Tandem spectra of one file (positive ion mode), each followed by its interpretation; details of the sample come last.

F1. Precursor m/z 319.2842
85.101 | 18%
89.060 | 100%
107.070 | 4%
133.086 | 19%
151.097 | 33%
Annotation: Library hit: Triethylene Glycol Monododecyl Ether; C18H38O4; [M+H]+; CCCCCCCCCCCCOCCOCCOCCO. Chain, branch and double-bond positions are not determined. Retention time: 10.9 min.
Peak assignments: 151.097 C6H15O4+ | 107.070 C4H11O3+ | 85.101 C6H13+

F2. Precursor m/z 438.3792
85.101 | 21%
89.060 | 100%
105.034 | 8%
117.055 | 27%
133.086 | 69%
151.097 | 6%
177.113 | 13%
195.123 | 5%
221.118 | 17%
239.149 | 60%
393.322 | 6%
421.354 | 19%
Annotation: C23H52NO6+; most likely C23H48O6 as [M+NH4]+. No structure assigned. Retention time: 11.0 min.
Peak assignments: 421.354 C23H49O6+ loss of NH3 | 393.322 C21H45O6+ loss of C2H7N | 239.149 C10H23O6+ | 195.123 C8H19O5+ | 151.097 C6H15O4+ | 117.055 C5H9O3+ | 105.034 C7H5O+ | 85.101 C6H13+
Possible structures for C23H48O6 [M+NH4]+ (probability): 2-[2-[2-[2-(2-tridecoxyethoxy)ethoxy]ethoxy]ethoxy]ethanol, CCCCCCCCCCCCCOCCOCCOCCOCCOCCO, p=22% | CCCCCCCCCCCC(C)OCCOCCOCCOCCOCCO (in silico), p=5% | not listed, p=73%

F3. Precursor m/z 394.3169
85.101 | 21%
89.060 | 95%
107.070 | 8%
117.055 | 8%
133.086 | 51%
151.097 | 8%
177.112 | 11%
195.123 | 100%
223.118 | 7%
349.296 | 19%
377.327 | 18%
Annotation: C20H44NO6+; most likely C20H40O6 as [M+NH4]+. No structure assigned. Class: Carboxylic acids and derivatives. Retention time: 11.0 min.
Peak assignments: 349.296 C19H41O5+ loss of CH3NO | 223.118 C9H19O6+ | 195.123 C8H19O5+ | 177.112 C8H17O4+ | 151.097 C6H15O4+ | 133.086 C6H13O3+ | 117.055 C5H9O3+ | 107.070 C4H11O3+ | 89.060 C4H9O2+ | 85.101 C6H13+
Possible structures for C20H40O6 [M+NH4]+ (probability): CCCCCCCCCCCOCCOCCOCCOCCOC=O (in silico), p=11% | CCCCCCCCC=COCCOCCOCCOCCOCCO (in silico), p=3% | not listed, p=86%

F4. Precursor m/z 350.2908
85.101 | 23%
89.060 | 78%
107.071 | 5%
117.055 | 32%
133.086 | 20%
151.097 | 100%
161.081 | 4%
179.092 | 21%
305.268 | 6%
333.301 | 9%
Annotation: C18H40NO5+; most likely C18H36O5 as [M+NH4]+. No structure assigned. Class: Carboxylic acids and derivatives. Retention time: 11.0 min.
Peak assignments: 305.268 C17H37O4+ loss of CH3NO | 179.092 C7H15O5+ | 161.081 C7H13O4+ | 151.097 C6H15O4+ | 117.055 C5H9O3+ | 107.071 C4H11O3+ | 85.101 C6H13+
Possible structures for C18H36O5 [M+NH4]+ (probability): CCCCCCCCCCCOCCOCCOCC(=O)OC (in silico), p=8% | CCCCCCCCCCCOCCOCCOCCOC=O (in silico), p=4% | not listed, p=88%

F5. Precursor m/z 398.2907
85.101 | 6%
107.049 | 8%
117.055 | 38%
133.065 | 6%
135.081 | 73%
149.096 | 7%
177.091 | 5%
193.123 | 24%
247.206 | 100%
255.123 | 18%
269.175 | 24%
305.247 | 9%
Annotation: C22H40NO5+; most likely C22H36O5 as [M+NH4]+. No structure assigned. Class: Benzene and substituted derivatives. Retention time: 11.0 min.
Peak assignments: 305.247 C20H33O2+ loss of C2H7NO3 | 269.175 C15H25O4+ | 255.123 C13H19O5+ | 247.206 C17H27O+ | 193.123 C12H17O2+ | 177.091 C11H13O2+ | 149.096 C10H13O+ | 135.081 C9H11O+ | 133.065 C9H9O+ | 117.055 C5H9O3+ | 107.049 C7H7O+ | 85.101 C6H13+

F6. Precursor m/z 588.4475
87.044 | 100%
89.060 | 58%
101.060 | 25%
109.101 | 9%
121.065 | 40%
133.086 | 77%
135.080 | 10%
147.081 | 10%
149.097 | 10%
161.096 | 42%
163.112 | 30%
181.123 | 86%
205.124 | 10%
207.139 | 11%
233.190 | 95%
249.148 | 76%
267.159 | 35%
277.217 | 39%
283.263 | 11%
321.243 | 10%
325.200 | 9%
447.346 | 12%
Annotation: C32H62NO8+; most likely C32H58O8 as [M+NH4]+. No structure assigned. Retention time: 11.0 min.
Peak assignments: 321.243 C20H33O3+ | 283.263 C18H35O2+ | 277.217 C18H29O2+ | 267.159 C15H23O4+ | 249.148 C15H21O3+ | 233.190 C16H25O+ | 207.139 C13H19O2+ | 205.124 C13H17O2+ | 181.123 C11H17O2+ | 163.112 C11H15O+ | 161.096 C11H13O+ | 149.097 C10H13O+ | 147.081 C10H11O+ | 135.080 C9H11O+ | 121.065 C8H9O+ | 109.101 C8H13+ | 101.060 C5H9O2+ | 87.044 C4H7O2+
Possible structures for C32H58O8 [M+NH4]+ (probability): CCCCOCCOCCOCCOCCOCCOCCOCCOc1ccc(C(C)(C)CC(C)(C)C)cc1 (in silico), p=6% | CCCCCCCCc1ccc(OCCOCCOCCOCCOCCOCCOCCOCCCC)cc1, p=4% | CCCCCCCCCCCCc1ccc(OCCOCCOCCOCCOCCOCCOCCO)cc1, p=4% | not listed, p=86%

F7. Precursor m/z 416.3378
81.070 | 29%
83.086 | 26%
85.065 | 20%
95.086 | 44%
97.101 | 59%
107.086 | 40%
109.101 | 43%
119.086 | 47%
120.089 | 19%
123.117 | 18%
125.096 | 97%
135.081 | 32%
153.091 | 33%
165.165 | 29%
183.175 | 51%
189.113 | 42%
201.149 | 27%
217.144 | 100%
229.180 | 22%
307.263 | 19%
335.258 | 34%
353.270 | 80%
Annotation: Ion formula C23H46NO5+; adduct and structure open. Retention time: 11.1 min.
Peak assignments: 353.270 C21H37O4+ loss of C2H9NO | 335.258 C21H35O3+ loss of C2H11NO2 | 307.263 C20H35O2+ | 229.180 C13H25O3+ | 217.144 C11H21O4+ | 201.149 C11H21O3+ | 189.113 C9H17O4+ | 183.175 C12H23O+ | 165.165 C12H21+ | 153.091 C9H13O2+ | 135.081 C9H11O+ | 125.096 C8H13O+ | 123.117 C9H15+ | 119.086 C9H11+ | 109.101 C8H13+ | 107.086 C8H11+ | 97.101 C7H13+ | 95.086 C7H11+ | 85.065 C5H9O+ | 83.086 C6H11+ | 81.070 C6H9+

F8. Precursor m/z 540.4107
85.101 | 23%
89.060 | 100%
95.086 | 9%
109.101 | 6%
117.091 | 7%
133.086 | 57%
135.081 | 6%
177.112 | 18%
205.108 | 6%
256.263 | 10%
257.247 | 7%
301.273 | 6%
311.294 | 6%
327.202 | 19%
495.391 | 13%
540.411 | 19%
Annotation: C27H58NO9+; most likely C27H54O9 as [M+NH4]+. No structure assigned. Class: Carboxylic acids and derivatives. Retention time: 11.1 min.
Peak assignments: 540.411 C27H58NO9+ precursor | 495.391 C26H55O8+ loss of CH3NO | 327.202 C14H31O8+ | 301.273 C18H37O3+ | 257.247 C16H33O2+ | 256.263 C16H34NO+ | 205.108 C9H17O5+ | 177.112 C8H17O4+ | 135.081 C9H11O+ | 133.086 C6H13O3+ | 117.091 C6H13O2+ | 109.101 C8H13+ | 95.086 C7H11+ | 89.060 C4H9O2+ | 85.101 C6H13+

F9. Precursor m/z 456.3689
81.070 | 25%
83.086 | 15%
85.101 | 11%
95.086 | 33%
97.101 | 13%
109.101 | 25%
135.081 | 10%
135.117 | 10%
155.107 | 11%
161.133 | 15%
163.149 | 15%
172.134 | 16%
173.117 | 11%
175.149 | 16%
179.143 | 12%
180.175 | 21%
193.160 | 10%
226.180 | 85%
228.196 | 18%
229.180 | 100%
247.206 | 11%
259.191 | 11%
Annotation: Best ion formula, uncertain: C26H50NO5+. Retention time: 11.1 min.
Peak assignments: 259.191 C14H27O4+ | 247.206 C17H27O+ | 229.180 C13H25O3+ | 228.196 C13H26NO2+ | 226.180 C13H24NO2+ | 193.160 C13H21O+ | 180.175 C12H22N+ | 179.143 C12H19O+ | 175.149 C13H19+ | 173.117 C9H17O3+ | 172.134 C9H18NO2+ | 163.149 C12H19+ | 161.133 C12H17+ | 155.107 C9H15O2+ | 135.117 C10H15+ | 135.081 C9H11O+ | 109.101 C8H13+ | 97.101 C7H13+ | 95.086 C7H11+ | 85.101 C6H13+ | 83.086 C6H11+ | 81.070 C6H9+

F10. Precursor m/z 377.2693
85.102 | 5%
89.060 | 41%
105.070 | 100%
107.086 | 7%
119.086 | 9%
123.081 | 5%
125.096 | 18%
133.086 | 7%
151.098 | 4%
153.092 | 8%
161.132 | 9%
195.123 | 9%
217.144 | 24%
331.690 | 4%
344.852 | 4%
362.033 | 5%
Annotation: Best ion formula, uncertain: C23H37O4+. Retention time: 11.1 min.
Peak assignments: 217.144 C11H21O4+ | 161.132 C12H17+ | 153.092 C9H13O2+ | 151.098 C6H15O4+ | 125.096 C8H13O+ | 123.081 C8H11O+ | 119.086 C9H11+ | 107.086 C8H11+ | 105.070 C8H9+ | 85.102 C6H13+

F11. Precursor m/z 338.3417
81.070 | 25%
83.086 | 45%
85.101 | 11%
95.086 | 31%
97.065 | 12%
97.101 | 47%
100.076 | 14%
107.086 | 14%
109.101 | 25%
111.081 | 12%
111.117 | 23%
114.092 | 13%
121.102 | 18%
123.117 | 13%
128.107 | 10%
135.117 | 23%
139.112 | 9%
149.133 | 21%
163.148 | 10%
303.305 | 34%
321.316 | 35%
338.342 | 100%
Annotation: Ion formula C22H44NO+; adduct and structure open. Retention time: 11.2 min.
Peak assignments: 338.342 C22H44NO+ precursor | 321.316 C22H41O+ loss of NH3 | 303.305 C22H39+ loss of H2O + NH3 | 163.148 C12H19+ | 149.133 C11H17+ | 139.112 C9H15O+ | 135.117 C10H15+ | 128.107 C7H14NO+ | 123.117 C9H15+ | 121.102 C9H13+ | 114.092 C6H12NO+ | 111.117 C8H15+ | 111.081 C7H11O+ | 109.101 C8H13+ | 107.086 C8H11+ | 100.076 C5H10NO+ | 97.101 C7H13+ | 97.065 C6H9O+ | 95.086 C7H11+ | 85.101 C6H13+ | 83.086 C6H11+ | 81.070 C6H9+

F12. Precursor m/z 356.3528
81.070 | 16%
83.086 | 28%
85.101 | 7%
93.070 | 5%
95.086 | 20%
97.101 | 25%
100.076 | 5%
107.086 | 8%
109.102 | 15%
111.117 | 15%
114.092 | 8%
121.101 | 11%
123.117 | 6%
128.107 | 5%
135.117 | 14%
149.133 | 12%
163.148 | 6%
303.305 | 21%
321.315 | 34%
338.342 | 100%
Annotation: Ion formula C22H46NO2+; adduct and structure open. Class: Fatty Acyls. Retention time: 11.2 min.
Peak assignments: 338.342 C22H44NO+ loss of H2O | 321.315 C22H41O+ loss of H2O + NH3 | 303.305 C22H39+ loss of 2 H2O + NH3 | 163.148 C12H19+ | 149.133 C11H17+ | 135.117 C10H15+ | 128.107 C7H14NO+ | 123.117 C9H15+ | 121.101 C9H13+ | 114.092 C6H12NO+ | 111.117 C8H15+ | 109.102 C8H13+ | 107.086 C8H11+ | 100.076 C5H10NO+ | 97.101 C7H13+ | 95.086 C7H11+ | 93.070 C7H9+ | 85.101 C6H13+ | 83.086 C6H11+ | 81.070 C6H9+

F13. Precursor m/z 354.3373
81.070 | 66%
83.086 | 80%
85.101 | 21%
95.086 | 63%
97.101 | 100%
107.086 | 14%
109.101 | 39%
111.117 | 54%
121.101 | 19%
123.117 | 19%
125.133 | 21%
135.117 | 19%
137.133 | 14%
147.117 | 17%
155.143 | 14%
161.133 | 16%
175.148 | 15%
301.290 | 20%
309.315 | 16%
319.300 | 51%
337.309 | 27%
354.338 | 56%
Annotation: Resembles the [M+H]+ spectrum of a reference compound (NCCCCCCCCCCCCCCCC(=O)C1CCCCC1, m/z 338.3417); the precursor differs by +O. That gives C22H43NO2 ([M+H]+). The formula is firmer than the structure. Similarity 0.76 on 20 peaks. Retention time: 11.2 min.
Peak assignments: 354.338 C22H44NO2+ precursor | 319.300 C22H39O+ loss of H2O + NH3 | 135.117 C10H15+ | 125.133 C9H17+ | 123.117 C9H15+ | 121.101 C9H13+ | 111.117 C8H15+ | 109.101 C8H13+ | 107.086 C8H11+ | 97.101 C7H13+ | 95.086 C7H11+ | 85.101 C6H13+ | 83.086 C6H11+ | 81.070 C6H9+

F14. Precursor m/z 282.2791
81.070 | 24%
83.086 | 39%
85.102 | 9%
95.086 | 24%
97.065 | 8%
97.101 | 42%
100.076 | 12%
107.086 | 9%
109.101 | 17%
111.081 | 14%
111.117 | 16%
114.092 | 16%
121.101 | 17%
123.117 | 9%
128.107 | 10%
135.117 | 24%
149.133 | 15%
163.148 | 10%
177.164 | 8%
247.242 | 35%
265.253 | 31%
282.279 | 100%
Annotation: Lipid FA 18:1 amide (C18H35NO, [M+H]+), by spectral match. Compound class: fatty acid amide. Retention time: 11.2 min.
Peak assignments: 282.279 C18H36NO+ precursor | 265.253 C18H33O+ loss of NH3 | 247.242 C18H31+ loss of H2O + NH3 | 149.133 C11H17+ | 135.117 C10H15+ | 128.107 C7H14NO+ | 123.117 C9H15+ | 121.101 C9H13+ | 114.092 C6H12NO+ | 111.117 C8H15+ | 111.081 C7H11O+ | 109.101 C8H13+ | 107.086 C8H11+ | 100.076 C5H10NO+ | 97.101 C7H13+ | 97.065 C6H9O+ | 95.086 C7H11+ | 85.102 C6H13+ | 83.086 C6H11+ | 81.070 C6H9+

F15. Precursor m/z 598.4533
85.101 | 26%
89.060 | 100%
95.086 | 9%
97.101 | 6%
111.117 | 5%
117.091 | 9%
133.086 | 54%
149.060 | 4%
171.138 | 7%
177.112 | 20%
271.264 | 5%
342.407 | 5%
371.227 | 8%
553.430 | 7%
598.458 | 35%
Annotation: C30H64NO10+; most likely C30H60O10 as [M+NH4]+. No structure assigned. Retention time: 11.3 min.
Peak assignments: 598.458 C30H64NO10+ precursor | 553.430 C29H61O9+ loss of CH3NO | 371.227 C16H35O9+ | 271.264 C17H35O2+ | 177.112 C8H17O4+ | 171.138 C10H19O2+ | 149.060 C9H9O2+ | 133.086 C6H13O3+ | 117.091 C6H13O2+ | 111.117 C8H15+ | 97.101 C7H13+ | 95.086 C7H11+ | 89.060 C4H9O2+ | 85.101 C6H13+
Possible structures for C30H60O10 [M+NH4]+ (probability): CCCCCCCCCCCCCC(=O)OCCOCCOCCOCCOCCOCCOCCOCCO, p=22% | not listed, p=78%

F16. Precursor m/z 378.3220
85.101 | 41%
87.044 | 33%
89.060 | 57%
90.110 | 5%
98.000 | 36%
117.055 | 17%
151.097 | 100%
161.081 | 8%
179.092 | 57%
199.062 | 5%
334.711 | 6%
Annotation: Ion formula C20H44NO5+; adduct and structure open. Retention time: 11.3 min.
Peak assignments: 179.092 C7H15O5+ | 161.081 C7H13O4+ | 151.097 C6H15O4+ | 117.055 C5H9O3+ | 87.044 C4H7O2+ | 85.101 C6H13+

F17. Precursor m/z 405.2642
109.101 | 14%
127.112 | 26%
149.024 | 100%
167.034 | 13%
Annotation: Best ion formula, uncertain: C24H37O5+. Another ion of the same compound would help confirm this. Retention time: 11.3 min.
Peak assignments: 167.034 C8H7O4+ | 149.024 C8H5O3+ | 127.112 C8H15O+ | 109.101 C8H13+

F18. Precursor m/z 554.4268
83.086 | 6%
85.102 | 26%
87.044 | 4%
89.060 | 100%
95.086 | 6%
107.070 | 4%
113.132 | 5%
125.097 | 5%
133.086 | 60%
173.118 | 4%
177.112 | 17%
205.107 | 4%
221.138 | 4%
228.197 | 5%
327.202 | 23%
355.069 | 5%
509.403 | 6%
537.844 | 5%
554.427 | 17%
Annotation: C28H60NO9+; most likely C28H56O9 as [M+NH4]+. No structure assigned. Class: Carboxylic acids and derivatives. Retention time: 11.3 min.
Peak assignments: 554.427 C28H60NO9+ precursor | 327.202 C14H31O8+ | 228.197 C13H26NO2+ | 205.107 C9H17O5+ | 177.112 C8H17O4+ | 173.118 C9H17O3+ | 133.086 C6H13O3+ | 125.097 C8H13O+ | 113.132 C8H17+ | 107.070 C4H11O3+ | 95.086 C7H11+ | 89.060 C4H9O2+ | 87.044 C4H7O2+ | 85.102 C6H13+ | 83.086 C6H11+
Possible structures for C28H56O9 [M+NH4]+ (probability): CCCCCCCCCCCCCOCCOCCOCCOCCOCCOCCOCCOC=O (in silico), p=14% | not listed, p=86%

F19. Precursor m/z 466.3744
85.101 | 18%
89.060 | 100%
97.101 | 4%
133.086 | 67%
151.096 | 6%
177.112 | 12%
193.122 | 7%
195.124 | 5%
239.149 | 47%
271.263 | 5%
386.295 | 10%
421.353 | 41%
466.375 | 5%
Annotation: C24H52NO7+; most likely C24H48O7 as [M+NH4]+. No structure assigned. Class: Carboxylic acids and derivatives. Retention time: 11.3 min.
Peak assignments: 466.375 C24H52NO7+ precursor | 421.353 C23H49O6+ loss of CH3NO | 271.263 C17H35O2+ | 239.149 C10H23O6+ | 195.124 C8H19O5+ | 193.122 C12H17O2+ | 151.096 C6H15O4+ | 97.101 C7H13+ | 85.101 C6H13+

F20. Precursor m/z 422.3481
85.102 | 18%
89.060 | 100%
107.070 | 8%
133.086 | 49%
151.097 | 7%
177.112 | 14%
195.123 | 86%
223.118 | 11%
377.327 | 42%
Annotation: C22H48NO6+; most likely C22H44O6 as [M+NH4]+. No structure assigned. Class: Carboxylic acids and derivatives. Retention time: 11.3 min.
Peak assignments: 377.327 C21H45O5+ loss of CH3NO | 223.118 C9H19O6+ | 195.123 C8H19O5+ | 151.097 C6H15O4+ | 107.070 C4H11O3+ | 85.102 C6H13+
Possible structures for C22H44O6 [M+NH4]+ (probability): CCCCCCCCCCCCCOCCOCCOCCOCCOC=O (in silico), p=12% | not listed, p=88%

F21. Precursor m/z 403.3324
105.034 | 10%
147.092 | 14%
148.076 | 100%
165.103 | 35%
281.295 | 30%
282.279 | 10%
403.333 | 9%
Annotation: C25H43N2O2+; most likely C25H42N2O2 as [M+H]+. No structure assigned. Class: Benzene and substituted derivatives. Retention time: 11.3 min.
Peak assignments: 403.333 C25H43N2O2+ precursor | 282.279 C18H36NO+ | 281.295 C18H37N2+ | 165.103 C9H13N2O+ | 148.076 C9H10NO+ | 147.092 C9H11N2+ | 105.034 C7H5O+

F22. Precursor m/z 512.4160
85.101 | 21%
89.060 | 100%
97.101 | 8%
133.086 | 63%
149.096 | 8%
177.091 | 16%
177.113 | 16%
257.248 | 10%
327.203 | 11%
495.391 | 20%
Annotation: Level 3: related to the [M+NH4]+ ion of Polidocanol, CCCCCCCCCCCCOCCOCCOCCOCCOCCOCCOCCOCCOCCO, with -C4H8O2 (-88.0524 Da). Ion C26H58NO8+, neutral C26H54O8. The formula is firmer than the structure. Retention time: 11.5 min.
Peak assignments: 495.391 C26H55O8+ loss of NH3 | 327.203 C14H31O8+ | 257.248 C16H33O2+ | 177.113 C8H17O4+ | 133.086 C6H13O3+ | 97.101 C7H13+ | 89.060 C4H9O2+ | 85.101 C6H13+

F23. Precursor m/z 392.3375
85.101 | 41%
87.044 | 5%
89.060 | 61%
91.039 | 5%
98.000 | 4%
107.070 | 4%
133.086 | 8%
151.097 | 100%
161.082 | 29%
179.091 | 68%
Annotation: Best ion formula, uncertain: C21H46NO5+. Retention time: 11.5 min.
Peak assignments: 179.091 C7H15O5+ | 161.082 C7H13O4+ | 151.097 C6H15O4+ | 107.070 C4H11O3+ | 91.039 C3H7O3+ | 87.044 C4H7O2+ | 85.101 C6H13+

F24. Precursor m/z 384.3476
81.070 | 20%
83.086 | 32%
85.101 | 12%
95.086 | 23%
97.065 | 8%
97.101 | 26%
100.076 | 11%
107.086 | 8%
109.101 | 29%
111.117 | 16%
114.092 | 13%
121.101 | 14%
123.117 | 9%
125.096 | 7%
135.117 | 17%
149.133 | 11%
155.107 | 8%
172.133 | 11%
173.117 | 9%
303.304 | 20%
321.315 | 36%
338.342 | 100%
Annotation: C23H46NO3+; most likely C23H45NO3 as [M+H]+. No structure assigned. Retention time: 11.5 min.
Peak assignments: 338.342 C22H44NO+ loss of CH2O2 | 321.315 C22H41O+ loss of CH5NO2 | 303.304 C22H39+ loss of CH7NO3 | 173.117 C9H17O3+ | 172.133 C9H18NO2+ | 155.107 C9H15O2+ | 149.133 C11H17+ | 135.117 C10H15+ | 125.096 C8H13O+ | 123.117 C9H15+ | 121.101 C9H13+ | 114.092 C6H12NO+ | 111.117 C8H15+ | 109.101 C8H13+ | 107.086 C8H11+ | 100.076 C5H10NO+ | 97.101 C7H13+ | 97.065 C6H9O+ | 95.086 C7H11+ | 85.101 C6H13+ | 83.086 C6H11+ | 81.070 C6H9+

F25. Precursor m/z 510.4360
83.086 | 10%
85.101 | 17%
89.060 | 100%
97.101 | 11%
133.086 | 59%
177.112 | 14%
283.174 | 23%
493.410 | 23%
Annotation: C27H60NO7+; most likely C27H56O7 as [M+NH4]+. No structure assigned. Class: Organooxygen compounds. Retention time: 11.6 min.
Peak assignments: 493.410 C27H57O7+ loss of NH3 | 97.101 C7H13+ | 85.101 C6H13+ | 83.086 C6H11+
Possible structures for C27H56O7 [M+NH4]+ (probability): CCCCCCCCCCCCCCCOCCOCCOCCOCCOCCOCCO, p=50% | not listed, p=50%

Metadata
Acquired on: Q-Exactive
Study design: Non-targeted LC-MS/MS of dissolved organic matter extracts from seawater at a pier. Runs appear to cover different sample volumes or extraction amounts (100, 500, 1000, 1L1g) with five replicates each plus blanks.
Run details: method: Q-Exactive LC-MS/MS; run type: blank
Title: DOM Scripps Pier - 02162016
Tags: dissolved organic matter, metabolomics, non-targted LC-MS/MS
